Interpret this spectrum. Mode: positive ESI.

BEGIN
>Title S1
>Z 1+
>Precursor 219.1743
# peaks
119.086 37 C9H11+
121.101 48 C9H13+ loss of C6H10O
133.101 48 C10H13+ loss of C5H10O
135.117 33 C10H15+ loss of C5H8O
136.039 201
173.132 39 C13H17+ loss of C2H6O
175.148 25 C13H19+ loss of C2H4O
177.126 22
203.143 240 C14H19O+ loss of CH4
219.174 1000 precursor
END
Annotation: Ion formula C15H23O+; adduct and structure open. Eluted at 9.3 min.

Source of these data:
MS platform: Q Exactive HF
Preparation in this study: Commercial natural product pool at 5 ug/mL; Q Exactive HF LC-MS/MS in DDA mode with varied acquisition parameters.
Material: commercial natural products pool
Dose: 5 ug/mL
Method: DDA, Top 10
Study: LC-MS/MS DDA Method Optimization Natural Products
Keywords: Natural compounds, Parameters, DDA
